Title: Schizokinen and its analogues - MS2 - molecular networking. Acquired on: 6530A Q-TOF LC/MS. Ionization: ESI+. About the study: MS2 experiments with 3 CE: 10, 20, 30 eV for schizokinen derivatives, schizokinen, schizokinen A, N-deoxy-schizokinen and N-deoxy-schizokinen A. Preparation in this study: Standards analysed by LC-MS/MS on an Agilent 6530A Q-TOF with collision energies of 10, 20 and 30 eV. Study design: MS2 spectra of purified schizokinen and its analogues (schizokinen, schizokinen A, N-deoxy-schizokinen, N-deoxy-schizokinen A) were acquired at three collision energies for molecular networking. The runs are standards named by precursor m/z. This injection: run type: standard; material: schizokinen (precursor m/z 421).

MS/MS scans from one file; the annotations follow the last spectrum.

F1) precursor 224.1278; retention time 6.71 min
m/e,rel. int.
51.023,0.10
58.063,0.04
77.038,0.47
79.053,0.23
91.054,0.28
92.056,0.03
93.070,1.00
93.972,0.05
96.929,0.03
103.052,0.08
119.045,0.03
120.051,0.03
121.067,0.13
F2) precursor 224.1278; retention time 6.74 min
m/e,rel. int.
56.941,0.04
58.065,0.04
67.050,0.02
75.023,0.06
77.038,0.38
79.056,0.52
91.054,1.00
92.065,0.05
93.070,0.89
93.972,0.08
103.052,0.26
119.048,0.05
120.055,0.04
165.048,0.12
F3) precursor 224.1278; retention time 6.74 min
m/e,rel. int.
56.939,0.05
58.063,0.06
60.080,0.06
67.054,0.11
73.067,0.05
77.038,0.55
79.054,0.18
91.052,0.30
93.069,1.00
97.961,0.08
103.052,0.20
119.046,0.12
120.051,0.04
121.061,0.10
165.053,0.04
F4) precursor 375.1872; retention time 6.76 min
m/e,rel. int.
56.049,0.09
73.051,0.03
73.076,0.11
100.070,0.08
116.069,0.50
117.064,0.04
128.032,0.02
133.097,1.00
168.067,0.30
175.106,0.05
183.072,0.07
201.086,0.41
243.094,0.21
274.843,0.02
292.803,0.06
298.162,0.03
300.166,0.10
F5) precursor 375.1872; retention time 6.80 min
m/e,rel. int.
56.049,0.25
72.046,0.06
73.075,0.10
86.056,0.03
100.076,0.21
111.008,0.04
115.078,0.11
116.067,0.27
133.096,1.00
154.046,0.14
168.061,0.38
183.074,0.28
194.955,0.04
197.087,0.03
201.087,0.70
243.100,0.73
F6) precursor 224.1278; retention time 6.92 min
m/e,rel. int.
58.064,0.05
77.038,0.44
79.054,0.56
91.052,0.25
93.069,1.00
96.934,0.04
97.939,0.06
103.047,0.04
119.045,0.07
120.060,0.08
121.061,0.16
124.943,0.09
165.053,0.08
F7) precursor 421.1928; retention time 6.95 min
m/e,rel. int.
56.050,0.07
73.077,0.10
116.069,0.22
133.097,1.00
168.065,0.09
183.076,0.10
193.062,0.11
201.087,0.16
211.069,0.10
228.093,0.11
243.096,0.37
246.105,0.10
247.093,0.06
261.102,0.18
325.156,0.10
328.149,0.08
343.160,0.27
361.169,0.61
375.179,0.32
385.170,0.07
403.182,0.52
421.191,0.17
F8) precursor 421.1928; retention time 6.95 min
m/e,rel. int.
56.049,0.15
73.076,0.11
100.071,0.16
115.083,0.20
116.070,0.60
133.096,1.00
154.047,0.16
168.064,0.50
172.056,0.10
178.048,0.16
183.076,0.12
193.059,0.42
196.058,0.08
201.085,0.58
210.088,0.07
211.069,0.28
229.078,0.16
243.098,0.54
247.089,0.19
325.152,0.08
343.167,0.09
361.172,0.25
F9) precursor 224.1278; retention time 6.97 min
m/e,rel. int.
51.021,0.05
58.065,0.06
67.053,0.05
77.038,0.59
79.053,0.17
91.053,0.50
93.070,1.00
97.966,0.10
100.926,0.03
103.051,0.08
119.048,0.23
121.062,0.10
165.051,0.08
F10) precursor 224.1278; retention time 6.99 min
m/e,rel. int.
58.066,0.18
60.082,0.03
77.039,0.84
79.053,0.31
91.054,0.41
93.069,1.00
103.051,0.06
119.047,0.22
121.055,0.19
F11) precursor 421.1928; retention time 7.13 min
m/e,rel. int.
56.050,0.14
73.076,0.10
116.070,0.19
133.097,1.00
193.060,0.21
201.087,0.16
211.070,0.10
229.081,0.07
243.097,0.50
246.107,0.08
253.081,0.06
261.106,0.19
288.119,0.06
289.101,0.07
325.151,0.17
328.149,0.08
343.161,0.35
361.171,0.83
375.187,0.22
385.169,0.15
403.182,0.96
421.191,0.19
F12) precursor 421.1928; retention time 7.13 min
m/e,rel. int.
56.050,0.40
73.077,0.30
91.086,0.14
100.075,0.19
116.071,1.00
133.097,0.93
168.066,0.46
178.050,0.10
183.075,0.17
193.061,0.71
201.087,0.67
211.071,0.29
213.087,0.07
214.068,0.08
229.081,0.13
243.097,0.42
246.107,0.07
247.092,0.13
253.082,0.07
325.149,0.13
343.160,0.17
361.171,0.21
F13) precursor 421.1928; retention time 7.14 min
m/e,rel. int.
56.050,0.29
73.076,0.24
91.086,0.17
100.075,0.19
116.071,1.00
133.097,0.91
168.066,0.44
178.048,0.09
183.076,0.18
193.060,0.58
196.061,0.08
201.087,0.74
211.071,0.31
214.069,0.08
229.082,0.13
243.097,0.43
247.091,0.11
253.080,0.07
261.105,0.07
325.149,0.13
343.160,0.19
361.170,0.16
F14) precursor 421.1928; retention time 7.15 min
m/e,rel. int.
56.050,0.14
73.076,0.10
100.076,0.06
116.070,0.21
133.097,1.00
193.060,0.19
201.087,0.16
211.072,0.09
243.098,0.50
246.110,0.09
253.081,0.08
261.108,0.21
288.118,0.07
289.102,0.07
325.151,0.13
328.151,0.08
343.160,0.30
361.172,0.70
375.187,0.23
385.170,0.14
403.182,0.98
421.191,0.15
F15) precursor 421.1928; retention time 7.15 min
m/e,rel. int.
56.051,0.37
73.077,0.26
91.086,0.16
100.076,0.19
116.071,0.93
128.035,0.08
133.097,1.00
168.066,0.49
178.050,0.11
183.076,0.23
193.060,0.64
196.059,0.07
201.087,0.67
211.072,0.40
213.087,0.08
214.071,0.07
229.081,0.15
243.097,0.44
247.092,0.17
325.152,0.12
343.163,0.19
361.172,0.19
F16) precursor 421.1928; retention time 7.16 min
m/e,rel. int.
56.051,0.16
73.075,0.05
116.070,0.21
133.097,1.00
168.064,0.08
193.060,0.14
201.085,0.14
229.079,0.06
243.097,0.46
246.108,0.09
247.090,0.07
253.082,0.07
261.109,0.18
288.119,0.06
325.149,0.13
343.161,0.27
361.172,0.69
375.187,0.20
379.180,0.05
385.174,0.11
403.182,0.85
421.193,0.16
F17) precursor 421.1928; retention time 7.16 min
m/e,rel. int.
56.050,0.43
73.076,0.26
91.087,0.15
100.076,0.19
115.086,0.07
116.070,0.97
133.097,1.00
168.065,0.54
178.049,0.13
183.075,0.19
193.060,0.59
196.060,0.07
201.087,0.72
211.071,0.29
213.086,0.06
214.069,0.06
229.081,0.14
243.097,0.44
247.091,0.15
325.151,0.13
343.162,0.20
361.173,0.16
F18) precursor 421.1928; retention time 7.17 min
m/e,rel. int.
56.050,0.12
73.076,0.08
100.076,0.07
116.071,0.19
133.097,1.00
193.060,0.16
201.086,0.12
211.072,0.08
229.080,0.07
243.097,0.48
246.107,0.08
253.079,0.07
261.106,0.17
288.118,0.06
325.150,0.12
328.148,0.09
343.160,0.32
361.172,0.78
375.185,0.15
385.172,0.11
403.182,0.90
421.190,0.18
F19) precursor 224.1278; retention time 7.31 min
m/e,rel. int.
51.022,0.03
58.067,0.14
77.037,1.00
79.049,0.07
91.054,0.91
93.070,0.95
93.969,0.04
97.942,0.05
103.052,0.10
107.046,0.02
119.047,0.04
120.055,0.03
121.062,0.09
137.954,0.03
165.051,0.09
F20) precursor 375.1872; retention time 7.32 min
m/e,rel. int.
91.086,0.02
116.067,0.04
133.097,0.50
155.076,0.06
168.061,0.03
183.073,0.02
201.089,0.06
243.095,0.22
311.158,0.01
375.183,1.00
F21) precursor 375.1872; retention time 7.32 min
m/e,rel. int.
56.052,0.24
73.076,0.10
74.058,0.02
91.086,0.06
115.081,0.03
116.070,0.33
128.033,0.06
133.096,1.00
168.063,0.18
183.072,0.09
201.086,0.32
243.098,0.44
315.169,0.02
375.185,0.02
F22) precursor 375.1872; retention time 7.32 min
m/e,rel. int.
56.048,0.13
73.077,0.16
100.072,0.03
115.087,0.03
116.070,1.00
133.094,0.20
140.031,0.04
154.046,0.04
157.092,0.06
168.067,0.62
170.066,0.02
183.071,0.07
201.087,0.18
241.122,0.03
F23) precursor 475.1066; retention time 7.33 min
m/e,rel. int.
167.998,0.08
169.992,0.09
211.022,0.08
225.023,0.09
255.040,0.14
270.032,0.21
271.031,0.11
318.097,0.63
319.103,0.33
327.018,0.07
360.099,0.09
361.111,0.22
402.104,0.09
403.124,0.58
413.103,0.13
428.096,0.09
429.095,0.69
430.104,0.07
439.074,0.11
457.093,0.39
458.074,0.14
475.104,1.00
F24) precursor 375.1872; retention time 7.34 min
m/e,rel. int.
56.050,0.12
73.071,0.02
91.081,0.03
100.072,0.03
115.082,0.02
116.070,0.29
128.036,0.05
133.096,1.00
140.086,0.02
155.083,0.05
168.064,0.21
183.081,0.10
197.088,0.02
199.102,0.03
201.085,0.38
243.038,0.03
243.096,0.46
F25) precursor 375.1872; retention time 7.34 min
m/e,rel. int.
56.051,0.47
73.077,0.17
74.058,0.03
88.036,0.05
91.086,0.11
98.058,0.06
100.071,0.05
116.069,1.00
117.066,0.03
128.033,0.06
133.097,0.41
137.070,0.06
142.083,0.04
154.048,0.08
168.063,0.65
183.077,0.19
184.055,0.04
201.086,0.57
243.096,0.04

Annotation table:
F1 (224.1278): Ion formula C12H18NO3+; adduct and structure open.
Annotated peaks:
  m/z 51.023 C4H3+ loss of C8H15NO3
  m/z 77.038 C6H5+ loss of C6H13NO3
  m/z 79.053 C6H7+ loss of C6H11NO3
  m/z 91.054 C7H7+ loss of C5H11NO3
  m/z 93.070 C7H9+ loss of C5H9NO3
F2 (224.1278): Ion formula C12H18NO3+; adduct and structure open. Estimated probability 1.00.
Annotated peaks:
  m/z 58.065 C3H8N+ loss of C9H10O3
  m/z 77.038 C6H5+ loss of C6H13NO3
  m/z 91.054 C7H7+ loss of C5H11NO3
  m/z 93.070 C7H9+ loss of C5H9NO3
  m/z 119.048 C8H7O+ loss of C4H11NO2
F3 (224.1278): Ion formula C12H18NO3+; adduct and structure open. Estimated probability 1.00.
Annotated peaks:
  m/z 60.080 C3H10N+ loss of C9H8O3
  m/z 67.054 C5H7+ loss of C7H11NO3
  m/z 77.038 C6H5+ loss of C6H13NO3
  m/z 79.054 C6H7+ loss of C6H11NO3
  m/z 93.069 C7H9+ loss of C5H9NO3
  m/z 165.053 C9H9O3+ loss of C3H9N
F4 (375.1872): Ion C15H27N4O7+, likely [M+H]+ of C15H26N4O7; structure open.
Annotated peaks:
  m/z 56.049 C3H6N+
  m/z 73.076 C3H9N2+
  m/z 117.064 C4H9N2O2+
  m/z 133.097 C5H13N2O2+
  m/z 168.067 C11H8N2+•
  m/z 175.106 C7H15N2O3+
  m/z 201.086 C8H13N2O4+ loss of C7H14N2O3
Possible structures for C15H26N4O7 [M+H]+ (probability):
  CC(=O)N(O)CCCNC(=O)CC(=O)CC(=O)NCCCN(O)C(C)=O (in silico): 0.22
  not listed: 0.78
F5 (375.1872): Ion C15H27N4O7+, likely [M+H]+ of C15H26N4O7; structure open.
Annotated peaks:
  m/z 56.049 C3H6N+
  m/z 73.075 C3H9N2+
  m/z 111.008 C5H3O3+
  m/z 133.096 C5H13N2O2+
  m/z 168.061 C3H10N3O5+
  m/z 243.100 C13H13N3O2+•
Possible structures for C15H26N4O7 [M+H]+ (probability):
  CC(=O)N(O)CCCNC(=O)CC(=O)CC(=O)NCCCN(O)C(C)=O (in silico): 0.22
  not listed: 0.78
F6 (224.1278): Ion formula C12H18NO3+; adduct and structure open. Estimated probability 1.00.
Annotated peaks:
  m/z 58.064 C3H8N+ loss of C9H10O3
  m/z 77.038 C6H5+ loss of C6H13NO3
  m/z 79.054 C6H7+ loss of C6H11NO3
  m/z 93.069 C7H9+ loss of C5H9NO3
  m/z 165.053 C9H9O3+ loss of C3H9N
Possible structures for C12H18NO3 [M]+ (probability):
  tyrosine betaine, C[N+](C)(C)C(Cc1ccc(O)cc1)C(=O)O: 0.10
  C[N+](C)(C)CC(OC(=O)O)c1ccccc1 (in silico): 0.05
  not listed: 0.85
F7 (421.1928): Formula C16H28N4O9, ion [M+H]+. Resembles Schizokinen (CC(=O)N(O)CCCNC(=O)CC(O)(CC(=O)NCCCN(O)C(C)=O)C(=O)O) but not peak for peak; possibly an isomer.
Annotated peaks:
  m/z 116.069 C5H10NO2+
  m/z 133.097 C5H13N2O2+
  m/z 168.065 C8H10NO3+
  m/z 183.076 C8H11N2O3+
  m/z 193.062 C12H7N3+•
  m/z 243.096 C10H15N2O5+ loss of C6H14N2O4
  m/z 261.102 C5H17N4O8+ loss of C11H12O
  m/z 328.149 C14H22N3O6+ loss of C2H7NO3
  m/z 343.160 C14H23N4O6+ loss of C2H6O3
  m/z 361.169 C14H25N4O7+ loss of C2H4O2
  m/z 403.182 C16H27N4O8+ loss of H2O
  m/z 421.191 precursor
F8 (421.1928): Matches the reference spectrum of Schizokinen. Formula C16H28N4O9, ion [M+H]+, structure C(C(=O)NCCCN(O)C(C)=O)C(O)(CC(=O)NCCCN(O)C(C)=O)C(=O)O.
Annotated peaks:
  m/z 116.070 C5H10NO2+ from *CCCN(O)C(C)=O
  m/z 133.096 C5H13N2O2+ from *NCCCN(O)C(C)=O
  m/z 168.064 C8H10NO3+
  m/z 178.048 C9H8NO3+
  m/z 183.076 C8H11N2O3+
  m/z 193.059 C9H9N2O3+
  m/z 201.085 C8H13N2O4+
  m/z 243.098 C13H13N3O2+•
F9 (224.1278): Ion formula C12H18NO3+; adduct and structure open. Estimated probability 1.00.
Annotated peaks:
  m/z 58.065 C3H8N+ loss of C9H10O3
  m/z 67.053 C5H7+ loss of C7H11NO3
  m/z 77.038 C6H5+ loss of C6H13NO3
  m/z 79.053 C6H7+ loss of C6H11NO3
  m/z 91.053 C7H7+ loss of C5H11NO3
  m/z 93.070 C7H9+ loss of C5H9NO3
  m/z 119.048 C8H7O+ loss of C4H11NO2
F10 (224.1278): Ion formula C12H18NO3+; adduct and structure open.
Annotated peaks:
  m/z 77.039 C6H5+ loss of C6H13NO3
  m/z 79.053 C6H7+ loss of C6H11NO3
  m/z 91.054 C7H7+ loss of C5H11NO3
  m/z 93.069 C7H9+ loss of C5H9NO3
F11 (421.1928): Formula C16H28N4O9, ion [M+H]+. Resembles Schizokinen (CC(=O)N(O)CCCNC(=O)CC(O)(CC(=O)NCCCN(O)C(C)=O)C(=O)O) but not peak for peak; possibly an isomer.
Annotated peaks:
  m/z 116.070 C5H10NO2+
  m/z 133.097 C5H13N2O2+
  m/z 193.060 C9H9N2O3+
  m/z 201.087 C8H13N2O4+
  m/z 211.070 C9H11N2O4+
  m/z 229.081 C9H13N2O5+ loss of C7H16N2O4
  m/z 243.097 C10H15N2O5+ loss of C6H14N2O4
  m/z 246.107 C9H16N3O5+ loss of C7H13NO4
  m/z 261.106 C10H17N2O6+ loss of C6H12N2O3
  m/z 289.101 C11H17N2O7+ loss of C5H12N2O2
  m/z 328.149 C14H22N3O6+ loss of C2H7NO3
  m/z 403.182 C16H27N4O8+ loss of H2O
  m/z 421.191 precursor
F12 (421.1928): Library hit: Schizokinen; C16H28N4O9; [M+H]+; CC(=O)N(O)CCCNC(=O)CC(O)(CC(=O)NCCCN(O)C(C)=O)C(=O)O.
Annotated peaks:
  m/z 100.075 C5H10NO+
  m/z 133.097 C5H13N2O2+ from *NCCCN(O)C(C)=O
  m/z 178.050 C9H8NO3+
  m/z 183.075 C8H11N2O3+
  m/z 229.081 C9H13N2O5+ loss of C7H16N2O4
  m/z 243.097 C10H15N2O5+ loss of C6H14N2O4
  m/z 246.107 C9H16N3O5+ loss of C7H13NO4
  m/z 247.092 C9H15N2O6+ from *C(O)(CC(=O)NCCCN(O)C(C)=O)C(=O)O
  m/z 343.160 C14H23N4O6+ loss of C2H6O3
  m/z 361.171 C14H25N4O7+ loss of C2H4O2
F13 (421.1928): C16H28N4O9, seen as [M+H]+. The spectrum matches Schizokinen, CC(=O)N(O)CCCNC(=O)CC(O)(CC(=O)NCCCN(O)C(C)=O)C(=O)O (MSI level 2).
Annotated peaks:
  m/z 100.075 C5H10NO+
  m/z 116.071 C5H10NO2+ from *CCCN(O)C(C)=O
  m/z 133.097 C5H13N2O2+ from *NCCCN(O)C(C)=O
  m/z 178.048 C9H8NO3+
  m/z 183.076 C8H11N2O3+
  m/z 193.060 C9H9N2O3+
  m/z 201.087 C8H13N2O4+
  m/z 243.097 C10H15N2O5+ loss of C6H14N2O4
  m/z 247.091 C9H15N2O6+ from *C(O)(CC(=O)NCCCN(O)C(C)=O)C(=O)O
  m/z 343.160 C14H23N4O6+ loss of C2H6O3
  m/z 361.170 C14H25N4O7+ loss of C2H4O2
F14 (421.1928): C16H28N4O9, [M+H]+: Schizokinen or an isomer (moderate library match). CC(=O)N(O)CCCNC(=O)CC(O)(CC(=O)NCCCN(O)C(C)=O)C(=O)O.
Annotated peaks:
  m/z 100.076 C5H10NO+
  m/z 116.070 C5H10NO2+
  m/z 133.097 C5H13N2O2+
  m/z 193.060 C9H9N2O3+
  m/z 201.087 C8H13N2O4+
  m/z 243.098 C13H13N3O2+•
  m/z 246.110 C14H16NO3+ loss of C2H13N3O6
  m/z 261.108 C13H15N3O3+•
  m/z 289.102 C11H17N2O7+ loss of C5H12N2O2
  m/z 343.160 C14H23N4O6+ loss of C2H6O3
  m/z 403.182 C16H27N4O8+ loss of H2O
  m/z 421.191 precursor
F15 (421.1928): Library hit: Schizokinen; C16H28N4O9; [M+H]+; C(CCN(O)C(C)=O)NC(=O)CC(O)(CC(=O)NCCCN(O)C(C)=O)C(=O)O.
Annotated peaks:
  m/z 116.071 C5H10NO2+ from *CCCN(O)C(C)=O
  m/z 133.097 C5H13N2O2+ from *NCCCN(O)C(C)=O
  m/z 168.066 C8H10NO3+
  m/z 183.076 C8H11N2O3+
  m/z 193.060 C9H9N2O3+
  m/z 196.059 C9H10NO4+
  m/z 201.087 C8H13N2O4+
  m/z 211.072 C12H9N3O+•
  m/z 229.081 C9H13N2O5+ loss of C7H16N2O4
  m/z 243.097 C10H15N2O5+ loss of C6H14N2O4
  m/z 247.092 C9H15N2O6+ from *C(O)(CC(=O)NCCCN(O)C(C)=O)C(=O)O
F16 (421.1928): [M+H]+ of C16H28N4O9. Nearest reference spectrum Schizokinen, CC(=O)N(O)CCCNC(=O)CC(O)(CC(=O)NCCCN(O)C(C)=O)C(=O)O; the fit is partial, so an isomer is as likely.
Annotated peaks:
  m/z 116.070 C5H10NO2+
  m/z 133.097 C5H13N2O2+
  m/z 168.064 C8H10NO3+
  m/z 193.060 C9H9N2O3+
  m/z 201.085 C8H13N2O4+
  m/z 243.097 C10H15N2O5+ loss of C6H14N2O4
  m/z 246.108 C9H16N3O5+ loss of C7H13NO4
  m/z 261.109 C13H15N3O3+•
  m/z 403.182 C16H27N4O8+ loss of H2O
  m/z 421.193 precursor
F17 (421.1928): Schizokinen, C16H28N4O9, [M+H]+, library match (level 2). SMILES CC(=O)N(O)CCCNC(=O)CC(O)(CC(=O)NCCCN(O)C(C)=O)C(=O)O.
Annotated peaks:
  m/z 100.076 C5H10NO+
  m/z 115.086 C5H11N2O+
  m/z 116.070 C5H10NO2+ from *CCCN(O)C(C)=O
  m/z 133.097 C5H13N2O2+ from *NCCCN(O)C(C)=O
  m/z 168.065 C8H10NO3+
  m/z 178.049 C9H8NO3+
  m/z 183.075 C8H11N2O3+
  m/z 193.060 C9H9N2O3+
  m/z 196.060 C9H10NO4+
  m/z 201.087 C8H13N2O4+
  m/z 211.071 C9H11N2O4+
  m/z 213.086 C9H13N2O4+
  m/z 229.081 C9H13N2O5+ loss of C7H16N2O4
  m/z 243.097 C10H15N2O5+ loss of C6H14N2O4
  m/z 247.091 C9H15N2O6+ from *C(O)(CC(=O)NCCCN(O)C(C)=O)C(=O)O
F18 (421.1928): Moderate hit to Schizokinen, C(=O)(CC(O)(CC(=O)NCCCN(O)C(C)=O)C(=O)O)NCCCN(O)C(C)=O; C16H28N4O9 as [M+H]+. The formula is firmer than the structure.
Annotated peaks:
  m/z 100.076 C5H10NO+
  m/z 133.097 C5H13N2O2+
  m/z 193.060 C9H9N2O3+
  m/z 201.086 C8H13N2O4+
  m/z 229.080 C9H13N2O5+ loss of C7H16N2O4
  m/z 243.097 C10H15N2O5+ loss of C6H14N2O4
  m/z 246.107 C9H16N3O5+ loss of C7H13NO4
  m/z 261.106 C10H17N2O6+ loss of C6H12N2O3
  m/z 325.150 C14H21N4O5+ loss of C2H8O4
  m/z 328.148 C14H22N3O6+ loss of C2H7NO3
  m/z 343.160 C14H23N4O6+ loss of C2H6O3
  m/z 403.182 C16H27N4O8+ loss of H2O
  m/z 421.190 precursor
F19 (224.1278): Ion formula C12H18NO3+; adduct and structure open. Estimated probability 1.00.
Annotated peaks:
  m/z 77.037 C6H5+ loss of C6H13NO3
  m/z 91.054 C7H7+ loss of C5H11NO3
  m/z 93.070 C7H9+ loss of C5H9NO3
F20 (375.1872): Ion C15H27N4O7+, likely [M+H]+ of C15H26N4O7; structure open.
Annotated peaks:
  m/z 133.097 C5H13N2O2+
  m/z 168.061 C3H10N3O5+
  m/z 201.089 C11H11N3O+•
  m/z 375.183 precursor
Possible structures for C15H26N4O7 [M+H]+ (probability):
  CC(=O)N(O)CCCNC(=O)CC(=O)CC(=O)NCCCN(O)C(C)=O (in silico): 0.22
  not listed: 0.78
F21 (375.1872): Ion C15H27N4O7+, likely [M+H]+ of C15H26N4O7; structure open. Estimated probability 0.97.
Annotated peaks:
  m/z 73.076 C3H9N2+
  m/z 91.086 C3H11N2O+
  m/z 116.070 C5H10NO2+
  m/z 133.096 C5H13N2O2+
  m/z 201.086 C8H13N2O4+ loss of C7H14N2O3
  m/z 243.098 C13H13N3O2+•
  m/z 375.185 precursor
Possible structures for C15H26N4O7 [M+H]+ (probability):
  CC(=O)N(O)CCCNC(=O)CC(=O)CC(=O)NCCCN(O)C(C)=O (in silico): 0.22
  not listed: 0.78
F22 (375.1872): Ion C15H27N4O7+, likely [M+H]+ of C15H26N4O7; structure open. Estimated probability 0.97.
Annotated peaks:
  m/z 56.048 C3H6N+
  m/z 116.070 C5H10NO2+
  m/z 168.067 C11H8N2+•
  m/z 201.087 C8H13N2O4+ loss of C7H14N2O3
Possible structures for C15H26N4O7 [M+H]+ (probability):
  CC(=O)N(O)CCCNC(=O)CC(=O)CC(=O)NCCCN(O)C(C)=O (in silico): 0.22
  not listed: 0.78
F23 (475.1066): Formula only (level 4): ion C16H18ClF2N8O5+; adduct uncertain.
Annotated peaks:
  m/z 169.992 C3H3ClF2N3O+
  m/z 360.099 C15H12F2N7O2+ loss of CH6ClNO3
  m/z 403.124 C16H16FN8O4+ loss of H2ClFO
  m/z 413.103 C15H16ClF2N8O2+ loss of CH2O3
  m/z 429.095 C15H16ClF2N8O3+ loss of CH2O2
  m/z 430.104 C15H17ClF2N8O3+•
  m/z 457.093 C16H16ClF2N8O4+ loss of H2O
  m/z 458.074 C16H15ClF2N7O5+ loss of NH3
  m/z 475.104 precursor
F24 (375.1872): Ion C15H27N4O7+, likely [M+H]+ of C15H26N4O7; structure open. Estimated probability 0.96.
Annotated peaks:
  m/z 116.070 C5H10NO2+
  m/z 133.096 C5H13N2O2+
  m/z 168.064 C8H10NO3+
  m/z 201.085 C8H13N2O4+ loss of C7H14N2O3
  m/z 243.096 C10H15N2O5+ loss of C5H12N2O2
Possible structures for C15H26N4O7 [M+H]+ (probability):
  CC(=O)N(O)CCCNC(=O)CC(=O)CC(=O)NCCCN(O)C(C)=O (in silico): 0.22
  not listed: 0.78
F25 (375.1872): Ion C15H27N4O7+, likely [M+H]+ of C15H26N4O7; structure open. Estimated probability 0.96.
Annotated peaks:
  m/z 91.086 C3H11N2O+
  m/z 116.069 C5H10NO2+
  m/z 133.097 C5H13N2O2+
  m/z 137.070 C7H9N2O+
  m/z 201.086 C8H13N2O4+ loss of C7H14N2O3
  m/z 243.096 C10H15N2O5+ loss of C5H12N2O2
Possible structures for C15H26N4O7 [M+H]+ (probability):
  CC(=O)N(O)CCCNC(=O)CC(=O)CC(=O)NCCCN(O)C(C)=O (in silico): 0.22
  not listed: 0.78
